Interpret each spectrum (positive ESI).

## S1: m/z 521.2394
	103.053, 6 = C8H7+
	114.053, 4
	120.080, 100 = C8H10N+
	121.084, 7
	160.112, 3
	261.124, 95
	262.126, 22
Annotation: Ion formula C28H33N4O6+; adduct and structure open. Observed at 407 s.

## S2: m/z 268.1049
	93.038, 3
	94.036, 4
	107.061, 9 = C6H7N2+
	109.049, 14
	113.055, 3
	119.032, 36 = C4H7O4+
	121.897, 3
	122.068, 3
	122.982, 4
	123.078, 17
	136.059, 100 = C4H10NO4+
	137.044, 9 = C5H5N4O+
	153.040, 3
	160.078, 4
	266.117, 12
Annotation: C10H14N5O4+; most likely C10H13N5O4 as [M+H]+. No structure assigned. Observed at 125 s.
Possible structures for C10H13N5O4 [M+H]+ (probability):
- Adenosine, Nc1ncnc2c1ncn2C1OC(CO)C(O)C1O, p=0.25
- 2-(6-aminopurin-9-yl)-5-(hydroxymethyl)oxolane-2,4-diol, Nc1ncnc2c1ncn2C1(O)CC(O)C(CO)O1, p=0.08
- 2-(6-aminopurin-9-yl)-5-(hydroxymethyl)oxolane-2,3-diol, Nc1ncnc2c1ncn2C1(O)OC(CO)CC1O, p=0.05
- 2-(6-aminopurin-9-yl)-5-methoxyoxolane-3,4-diol, COC1OC(n2cnc3c(N)ncnc32)C(O)C1O, p=0.04
- 2-(6-aminopurin-9-yl)oxane-3,4,5-triol, Nc1ncnc2c1ncn2C1OCC(O)C(O)C1O, p=0.03
- none of these, p=0.55

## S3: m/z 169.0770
	113.041, 4
	114.046, 3
	115.054, 100 = C9H7+
	116.056, 13
	140.048, 5 = C10H6N+
	141.061, 4
	169.076, 12 = C11H9N2+ precursor
Annotation: C11H9N2+; most likely C11H8N2 as [M+H]+. No structure assigned. Observed at 385 s.
Possible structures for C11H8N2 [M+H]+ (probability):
- Norharman, c1ccc2c(c1)[nH]c1cnccc12, p=0.06
- Carboline, c1ccc2c(c1)[nH]c1ncccc12, p=0.05
- none of these, p=0.89

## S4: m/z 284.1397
	103.052, 14 = C8H7+
	115.054, 4
	130.064, 100 = C9H8N+ indolylmethyl (quinolinium)
	131.066, 11
	132.080, 4 = C9H10N+ (*Cc1c[nH]c2ccccc12)
	284.139, 8 = C16H18N3O2+ precursor
Annotation: Level 2: cyclo(L-Trp-L-Pro) | C16H17N3O2 | [M+H]+ | O=C1C(Cc2c[nH]c3ccccc23)NC(=O)C2CCCN12. Observed at 557 s.

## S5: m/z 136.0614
	109.049, 23 = C4H5N4+
	110.081, 25
	118.062, 19
	119.034, 100 = C5H3N4+
Annotation: Ion formula C5H6N5+; adduct and structure open. Observed at 117 s.

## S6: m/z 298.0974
	101.061, 11
	105.053, 14
	108.050, 5
	117.071, 7
	119.031, 26
	120.044, 9 = C7H6NO+
	121.051, 11 = C5H5N4+
	136.063, 100
	137.042, 10 = C8H9S+
	137.939, 5
	165.122, 6
	186.141, 6
	258.994, 3
	263.136, 14
	268.160, 7
	279.163, 15
	282.091, 11
	283.102, 10
	295.146, 13
	295.875, 3
	296.158, 20
Annotation: C11H16N5O3S+; most likely C11H15N5O3S as [M+H]+. No structure assigned. Observed at 282 s.
Possible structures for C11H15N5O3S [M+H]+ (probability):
- 5'-methylthioadenosine, CSCC1OC(n2cnc3c(N)ncnc32)C(O)C1O, p=0.06
- CSC1C(O)C(CO)OC1n1cnc2c(N)ncnc21, p=0.04
- CC1(n2cnc3c(N)ncnc32)OC(CO)C(O)C1S, p=0.04
- none of these, p=0.86

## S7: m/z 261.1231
	91.045, 4
	93.068, 3
	98.043, 7
	103.054, 73 = C8H7+
	104.058, 6
	105.060, 6
	114.052, 8
	115.053, 3
	120.080, 100 = C8H10N+
	121.077, 5 = C7H9N2+
	122.057, 3
	126.041, 4
	261.123, 65 = C14H17N2O3+ precursor
Annotation: C14H17N2O3+; most likely C14H16N2O3 as [M+H]+. No structure assigned. Observed at 438 s.

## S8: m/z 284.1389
	103.052, 21
	130.065, 100 = C9H8N+
	131.067, 9
	132.080, 4
	267.113, 11 = C16H15N2O2+
	284.140, 7 = C16H18N3O2+ precursor
Annotation: Ion formula C16H18N3O2+; adduct and structure open. Observed at 515 s.

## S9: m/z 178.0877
	89.034, 38
	90.035, 4
	91.049, 12
	92.048, 10 = C6H6N+
	93.053, 6
	102.038, 6
	103.052, 20 = C8H7+
	104.055, 47
	105.066, 19
	105.928, 4
	106.066, 17 = C7H8N+
	107.064, 8
	108.044, 4 = C6H6NO+
	109.070, 4
	113.047, 5
	114.092, 4
	115.055, 51 = C9H7+
	115.883, 4
	116.047, 19 = C8H6N+
	117.056, 100
	118.065, 30 = C8H8N+
	119.066, 13
	130.064, 34 = C9H8N+
	132.068, 59
	133.071, 8
	134.089, 4
	137.117, 4
	140.054, 15
	142.068, 15
	160.077, 16 = C10H10NO+
	168.061, 4
	173.067, 3
Annotation: C10H12NO2+; most likely C10H11NO2 as [M+H]+. No structure assigned. Observed at 425 s.

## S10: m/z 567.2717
	130.065, 63 = C9H8N+
	131.068, 6
	284.140, 100
	285.144, 15
Annotation: Ion formula C32H35N6O4+; adduct and structure open. Observed at 519 s.

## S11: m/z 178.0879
	89.036, 14
	90.042, 4
	92.057, 6
	102.023, 6
	103.048, 14
	104.050, 65 = C7H6N+
	105.062, 9
	106.074, 8
	113.043, 7
	115.054, 100 = C9H7+
	116.052, 41
	117.057, 79
	118.060, 34
	120.085, 5
	121.074, 5
	130.071, 8
	132.064, 37
	133.063, 5 = C9H9O+
	134.064, 4
	142.064, 6 = C10H8N+
	143.069, 7
	160.071, 15
	161.075, 3
Annotation: C10H12NO2+; most likely C10H11NO2 as [M+H]+. No structure assigned. Observed at 457 s.
Possible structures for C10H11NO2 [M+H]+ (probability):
- 5-Hydroxytryptophol, OCCc1c[nH]c2ccc(O)cc12, p=0.10
- none of these, p=0.90

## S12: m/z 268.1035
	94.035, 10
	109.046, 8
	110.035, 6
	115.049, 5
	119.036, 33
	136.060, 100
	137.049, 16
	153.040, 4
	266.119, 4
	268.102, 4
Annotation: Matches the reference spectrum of Adenosine. Formula C10H13N5O4, ion [M+H]+, structure Nc1ncnc2c1ncn2C1OC(CO)C(O)C1O. Isomers are not excluded. Observed at 160 s.

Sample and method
Species: Bacteria (unidentified marine isolate)
Instrument: micrOTOF-Q II
Medium: A1 liquid medium
Extract: ethyl acetate
Material: bacterial culture extract
Method: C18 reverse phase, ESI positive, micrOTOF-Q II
Insecticidal activity class: C
Study: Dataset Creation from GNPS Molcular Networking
